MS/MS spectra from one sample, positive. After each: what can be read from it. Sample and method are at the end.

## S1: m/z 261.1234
strong (>30%): 261.1234 [C14H17N2O3+ precursor] 136.0758 [C8H10NO+]
medium (5-30%): 233.1287 [C13H17N2O2+ loss of CO] 155.0816 [C7H11N2O2+] 154.0738 147.0442 [C9H7O2+] 107.0492 [C7H7O+]
weak (<5%): 188.1072 [C12H14NO+ loss of C2H3NO2] 113.0710 [C5H9N2O+] 98.0602 [C5H8NO+]
ID: Formula C14H16N2O3, ion [M+H]+. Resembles cyclo(tyrosyl-prolyl) (O=C1C(Cc2ccc(O)cc2)N=C(O)C2CCCN12) but not peak for peak; possibly an isomer. Retention 90 s.

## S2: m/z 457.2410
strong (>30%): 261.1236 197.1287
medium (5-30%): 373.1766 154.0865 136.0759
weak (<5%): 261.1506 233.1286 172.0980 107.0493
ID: No confident match or formula. Retention 92 s.

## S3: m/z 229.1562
strong (>30%): 116.0708 [C5H10NO2+] 86.0967 [C5H12N+]
medium (5-30%): 229.1564 [C11H21N2O3+ precursor]
ID: Ion C11H21N2O3+, likely [M+H]+ of C11H20N2O3; structure open. Retention 94 s.
Ranked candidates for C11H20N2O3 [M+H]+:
H-Ile-Pro-OH, CCC(C)C(N)C(=O)N1CCCC1C(=O)O, p=18%
Leucylproline, CC(C)CC(N)C(=O)N1CCCC1C(=O)O, p=14%
other, p=68%

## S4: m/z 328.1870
strong (>30%): 195.1130 [C10H15N2O2+] 173.0924 [C7H13N2O3+] 167.1182 [C9H15N2O+] 139.1232 [C8H15N2+] 128.1072 [C7H14NO+] 116.0708 [C5H10NO2+]
medium (5-30%): 215.1031 [C9H15N2O4+] 213.1238 [C10H17N2O3+] 185.1287 [C9H17N2O2+] 86.0967 [C5H12N+]
ID: Ion C15H26N3O5+, likely [M+H]+ of C15H25N3O5; structure open. Retention 100 s.

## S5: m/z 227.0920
strong (>30%): 153.0548 [C8H9O3+ loss of C3H6O2] 125.0599 [C7H9O2+]
medium (5-30%): 111.0442 [C6H7O2+] 93.0336 [C6H5O+]
weak (<5%): 227.0927 [C11H15O5+ precursor]
ID: Ion C11H15O5+, likely [M+H]+ of C11H14O5; structure open. Retention 102 s.
Ranked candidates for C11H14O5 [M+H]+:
2-(4-hydroxy-3-methoxyphenyl)-1,3-dioxan-5-ol, COc1cc(C2OCC(O)CO2)ccc1O, p=13%
other, p=87%

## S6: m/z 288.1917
strong (>30%): 143.1181 [C7H15N2O+] 86.0966 [C5H12N+]
medium (5-30%): 171.1130 [C8H15N2O2+] 129.1024 [C6H13N2O+] 118.0864 [C5H12NO2+] 75.0556 [C2H7N2O+]
weak (<5%): 131.1181 [C6H15N2O+]
ID: Ion C13H26N3O4+, likely [M+H]+ of C13H25N3O4; structure open. Retention 102 s.
Ranked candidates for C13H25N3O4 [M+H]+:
Gly-Ile-Val, CCC(C)C(NC(=O)CN)C(=O)NC(C(=O)O)C(C)C, p=23%
Gly-Leu-Val, CC(C)CC(NC(=O)CN)C(=O)NC(C(=O)O)C(C)C, p=7%
other, p=70%

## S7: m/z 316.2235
strong (>30%): 199.1807 [C11H23N2O+] 86.0966 [C5H12N+]
medium (5-30%): 316.2202 [C15H30N3O4+ precursor] 227.1757 [C12H23N2O2+ loss of C3H7NO2] 203.1390 [C9H19N2O3+] 173.1287 [C8H17N2O2+] 128.1072 [C7H14NO+] 116.0707 [C5H10NO2+]
weak (<5%): 172.0973 [C8H14NO3+]
ID: Ion C15H30N3O4+, likely [M+H]+ of C15H29N3O4; structure open. Retention 107 s.

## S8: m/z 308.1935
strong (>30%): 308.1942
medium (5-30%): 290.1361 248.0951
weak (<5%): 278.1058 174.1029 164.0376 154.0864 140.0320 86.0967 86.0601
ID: No annotation. Retention 108 s.

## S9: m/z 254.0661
strong (>30%): 137.0234 [C7H5O3+] 118.0499 [C4H8NO3+]
medium (5-30%): 254.0660 [C11H12NO6+ precursor] 180.0293 [C8H6NO4+ loss of C3H6O2] 136.0394 [C7H6NO2+]
ID: Ion formula probably C11H12NO6+. Retention 109 s.

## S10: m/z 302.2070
strong (>30%): 171.1131 [C8H15N2O2+] 143.1181 [C7H15N2O+]
medium (5-30%): 132.1020 [C6H14NO2+] 86.0966 [C5H12N+]
weak (<5%): 185.1286 [C9H17N2O2+] 157.1339 [C8H17N2O+]
ID: Ion C14H28N3O4+, likely [M+H]+ of C14H27N3O4; structure open. Retention 110 s.
Ranked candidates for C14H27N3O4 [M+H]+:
Ala-Val-Leu, CC(C)CC(NC(=O)C(NC(=O)C(C)N)C(C)C)C(=O)O, p=9%
Ala-Val-Ile, CCC(C)C(NC(=O)C(NC(=O)C(C)N)C(C)C)C(=O)O, p=6%
other, p=85%

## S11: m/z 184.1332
strong (>30%): 139.1118 [C9H15O+ loss of CH3NO] 121.1013 [C9H13+ loss of CH5NO2]
medium (5-30%): 184.1334 [C10H18NO2+ precursor] 167.1068 [C10H15O2+ loss of NH3] 166.1229 [C10H16NO+ loss of H2O] 149.0964 [C10H13O+ loss of H2O + NH3] 114.0914 [C6H12NO+ loss of C4H6O] 109.0649 [C7H9O+ loss of C3H9NO] 107.0856 [C8H11+ loss of C2H7NO2] 95.0856 [C7H11+ loss of C3H7NO2]
ID: The ion is C10H18NO2+. Retention 115 s.

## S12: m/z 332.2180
strong (>30%): 233.1498 [C10H21N2O4+ loss of C5H9NO] 201.1235 [C9H17N2O3+] 173.1287 [C8H17N2O2+] 128.1071 [C7H14NO+]
medium (5-30%): 314.2072 [C15H28N3O4+ loss of H2O] 215.1395 [C10H19N2O3+] 187.1440 [C9H19N2O2+] 138.0915 [C8H12NO+] 132.1020 [C6H14NO2+] 86.0966 [C5H12N+]
ID: Ion C15H30N3O5+, likely [M+H]+ of C15H29N3O5; structure open. Retention 119 s.
Ranked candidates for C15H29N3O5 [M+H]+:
Val-Thr-Ile, CCC(C)C(NC(=O)C(NC(=O)C(N)C(C)C)C(C)O)C(=O)O, p=8%
Val-Thr-Leu, CC(C)CC(NC(=O)C(NC(=O)C(N)C(C)C)C(C)O)C(=O)O, p=6%
other, p=86%

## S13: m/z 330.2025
strong (>30%): 128.1071 [C7H14NO+]
medium (5-30%): 217.1187 [C9H17N2O4+] 213.1237 [C10H17N2O3+] 195.1130 [C10H15N2O2+] 185.1287 [C9H17N2O2+] 167.1181 [C9H15N2O+] 157.1338 [C8H17N2O+] 139.1231 [C8H15N2+] 118.0864 [C5H12NO2+] 86.0966 [C5H12N+]
ID: Ion C15H28N3O5+, likely [M+H]+ of C15H27N3O5; structure open. Retention 124 s.

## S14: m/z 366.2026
strong (>30%): 366.2013 [C18H28N3O5+ precursor] 267.1340 [C13H19N2O4+ loss of C5H9NO] 201.1235 [C9H17N2O3+] 173.1286 [C8H17N2O2+] 166.0865 [C9H12NO2+] 128.1071 [C7H14NO+]
medium (5-30%): 207.1134 [C11H15N2O2+] 155.1183 [C8H15N2O+] 136.0757 [C8H10NO+] 120.0808 [C8H10N+]
ID: Ion C18H28N3O5+, likely [M+H]+ of C18H27N3O5; structure open. Retention 130 s.
Ranked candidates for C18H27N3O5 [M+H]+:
Val-Thr-Phe, CC(C)C(N)C(=O)NC(C(=O)NC(Cc1ccccc1)C(=O)O)C(C)O, p=44%
other, p=56%

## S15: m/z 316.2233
strong (>30%): 185.1287 [C9H17N2O2+] 157.1339 [C8H17N2O+] 86.0966 [C5H12N+]
medium (5-30%): 132.1021 [C6H14NO2+]
ID: Ion C15H30N3O4+, likely [M+H]+ of C15H29N3O4; structure open. Retention 133 s.
Ranked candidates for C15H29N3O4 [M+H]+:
Ala-Ile-Ile, CCC(C)C(NC(=O)C(NC(=O)C(C)N)C(C)CC)C(=O)O, p=8%
Ala-Ile-Leu, CCC(C)C(NC(=O)C(C)N)C(=O)NC(CC(C)C)C(=O)O, p=6%
Ala-Leu-Ile, CCC(C)C(NC(=O)C(CC(C)C)NC(=O)C(C)N)C(=O)O, p=5%
Ala-Leu-Leu, CC(C)CC(NC(=O)C(CC(C)C)NC(=O)C(C)N)C(=O)O, p=3%
other, p=78%

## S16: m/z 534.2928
strong (>30%): 213.1236 [C10H17N2O3+]
medium (5-30%): 326.2075 [C16H28N3O4+] 211.1444 [C11H19N2O2+] 116.0707 [C5H10NO2+] 86.0966 [C5H12N+]
weak (<5%): 183.1494 [C10H19N2O+]
ID: Ion C26H40N5O7+, likely [M+H]+ of C26H39N5O7; structure open. Retention 135 s.

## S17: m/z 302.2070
strong (>30%): 143.1181 [C7H15N2O+] 86.0967 [C5H12N+]
medium (5-30%): 285.1235 171.1131 [C8H15N2O2+] 159.0919 [C10H11N2+] 132.1021 [C6H14NO2+] 75.0556 [C2H7N2O+]
ID: Ion C14H28N3O4+, likely [M+H]+ of C14H27N3O4; structure open. Retention 135 s.
Ranked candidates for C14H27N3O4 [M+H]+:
CC(C)CC(N)C(=O)NCC(=O)NC(CC(C)C)C(=O)O, p=13%
Leu-Gly-Ile, CCC(C)C(NC(=O)CNC(=O)C(N)CC(C)C)C(=O)O, p=8%
Ile-Gly-Leu, CCC(C)C(N)C(=O)NCC(=O)NC(CC(C)C)C(=O)O, p=7%
Ile-Gly-Ile, CCC(C)C(N)C(=O)NCC(=O)NC(C(=O)O)C(C)CC, p=5%
other, p=67%

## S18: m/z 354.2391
strong (>30%): 241.1549 [C12H21N2O3+] 239.1756 [C13H23N2O2+] 211.1807 [C12H23N2O+] 154.1592 [C10H20N+]
medium (5-30%): 354.2393 [C18H32N3O4+ precursor] 116.0707 [C5H10NO2+] 98.0966 [C6H12N+]
weak (<5%): 155.1180 [C8H15N2O+]
ID: Ion C18H32N3O4+, likely [M+H]+ of C18H31N3O4; structure open. Retention 138 s.

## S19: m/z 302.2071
strong (>30%): 143.1181 [C7H15N2O+] 86.0966 [C5H12N+]
medium (5-30%): 171.1131 [C8H15N2O2+] 132.1021 [C6H14NO2+]
ID: Ion C14H28N3O4+, likely [M+H]+ of C14H27N3O4; structure open. Retention 140 s.
Ranked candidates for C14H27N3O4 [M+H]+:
Gly-Ile-Ile, CCC(C)C(NC(=O)C(NC(=O)CN)C(C)CC)C(=O)O, p=17%
Gly-Leu-Ile, CCC(C)C(NC(=O)C(CC(C)C)NC(=O)CN)C(=O)O, p=5%
Gly-Ile-Leu, CCC(C)C(NC(=O)CN)C(=O)NC(CC(C)C)C(=O)O, p=4%
other, p=74%

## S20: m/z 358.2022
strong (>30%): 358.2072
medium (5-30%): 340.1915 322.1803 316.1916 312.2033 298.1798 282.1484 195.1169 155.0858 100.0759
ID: Unassigned. Retention 141 s.

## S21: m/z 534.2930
strong (>30%): 213.1237 [C10H17N2O3+]
medium (5-30%): 326.2073 [C16H28N3O4+] 211.1443 [C11H19N2O2+] 116.0707 [C5H10NO2+] 86.0966 [C5H12N+]
ID: Ion C26H40N5O7+, likely [M+H]+ of C26H39N5O7; structure open. Retention 146 s.

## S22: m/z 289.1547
strong (>30%): 289.1544 [C16H21N2O3+ precursor] 243.1493 [C15H19N2O+ loss of CH2O2] 158.0603 [C10H8NO+]
medium (5-30%): 175.0867 [C10H11N2O+] 160.0759 [C10H10NO+] 156.1021 [C8H14NO2+] 144.1021 [C7H14NO2+] 130.0652 [C9H8N+]
weak (<5%): 204.0657 [C11H10NO3+ loss of C5H11N] 187.0870 [C11H11N2O+]
ID: Ion C16H21N2O3+, likely [M+H]+ of C16H20N2O3; structure open. Likely class: Carboxylic acids and derivatives. Retention 149 s.

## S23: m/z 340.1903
strong (>30%): 340.1909 [C21H26NO3+ precursor] 293.1532 [C20H21O2+ loss of CH5NO] 275.1428 [C20H19O+ loss of CH7NO2] 251.1430 [C18H19O+ loss of C3H7NO2]
medium (5-30%): 265.1586 [C19H21O+ loss of C2H5NO2] 235.1118 [C17H15O+] 221.0963 [C16H13O+] 210.1040 [C15H14O+•] 183.0806 [C13H11O+] 151.0391 [C8H7O3+]
ID: Ion formula probably C21H26NO3+. Retention 151 s.

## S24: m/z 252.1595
strong (>30%): 235.1328 [C14H19O3+ loss of NH3] 217.1225 [C14H17O2+ loss of H2O + NH3] 189.1273 [C13H17O+ loss of CH5NO2]
medium (5-30%): 234.1488 [C14H20NO2+ loss of H2O] 199.1117 [C14H15O+ loss of 2 H2O + NH3] 193.1222 [C12H17O2+ loss of C2H5NO] 175.1117 [C12H15O+ loss of C2H7NO2] 163.0754 [C10H11O2+ loss of C4H11NO] 147.0804 [C10H11O+] 135.0804 [C9H11O+]
ID: The ion is C14H22NO3+. Retention 154 s.

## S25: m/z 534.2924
strong (>30%): 213.1235 [C10H17N2O3+]
medium (5-30%): 326.2074 [C16H28N3O4+] 211.1442 [C11H19N2O2+] 116.0707 [C5H10NO2+] 86.0966 [C5H12N+]
ID: Ion C26H40N5O7+, likely [M+H]+ of C26H39N5O7; structure open. Retention 159 s.

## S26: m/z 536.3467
strong (>30%): 536.3471 [C27H46N5O6+ precursor] 423.2604 [C21H35N4O5+] 421.2813 [C22H37N4O4+] 308.1963 [C16H26N3O3+] 211.1442 [C11H19N2O2+] 183.1492 [C10H19N2O+] 86.0965 [C5H12N+]
medium (5-30%): 326.2076 [C16H28N3O4+] 213.1234 [C10H17N2O3+] 116.0706 [C5H10NO2+]
ID: Ion C27H46N5O6+, likely [M+H]+ of C27H45N5O6; structure open. Retention 160 s.

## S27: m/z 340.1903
strong (>30%): 340.1908 [C21H26NO3+ precursor] 311.1636 [C20H23O3+ loss of CH3N] 293.1531 [C20H21O2+ loss of CH5NO]
medium (5-30%): 291.1375 [C20H19O2+ loss of CH7NO] 283.1326 [C18H19O3+ loss of C3H7N] 275.1428 [C20H19O+ loss of CH7NO2] 251.1429 [C18H19O+ loss of C3H7NO2] 249.1275 [C18H17O+ loss of C3H9NO2] 235.1118 [C17H15O+] 219.0807
ID: Ion formula probably C21H26NO3+. Retention 160 s.

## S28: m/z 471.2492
strong (>30%): 340.1909 [C21H26NO3+] 275.1428 [C20H19O+] 132.0656 [C5H10NO3+]
medium (5-30%): 471.2507 [C26H35N2O6+ precursor] 442.2224 [C25H32NO6+ loss of CH3N] 322.1795 [C21H24NO2+] 311.1635 [C20H23O3+] 293.1532 [C20H21O2+] 235.1118 [C17H15O+] 96.0808 [C6H10N+]
ID: The ion is C26H35N2O6+. This ion alone may not settle the call. Retention 160 s.

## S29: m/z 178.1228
strong (>30%): 178.1223 [C11H16NO+ precursor] 119.0493 [C8H7O+ loss of C3H9N]
medium (5-30%): 91.0543 [C7H7+ loss of C4H9NO]
ID: The ion is C11H16NO+. Retention 163 s.

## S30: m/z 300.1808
strong (>30%): 300.1801 [C15H26NO5+ precursor] 226.1076 [C11H16NO4+ loss of C4H10O] 197.0809 [C10H13O4+]
medium (5-30%): 187.0601 [C8H11O5+] 183.1132 179.0704 170.1540 [C10H20NO+] 149.0598 [C9H9O2+] 115.0503 96.0808 [C6H10N+]
ID: The ion is C15H26NO5+. Retention 164 s.

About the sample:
Source: Amycolatopsis
MS platform: Q-Exactive
Study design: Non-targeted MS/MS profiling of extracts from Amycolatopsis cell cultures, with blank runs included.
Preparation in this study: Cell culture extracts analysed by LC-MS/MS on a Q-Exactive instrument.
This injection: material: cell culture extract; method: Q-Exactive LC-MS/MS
Data set: Amycolatopsis Extracts
MassIVE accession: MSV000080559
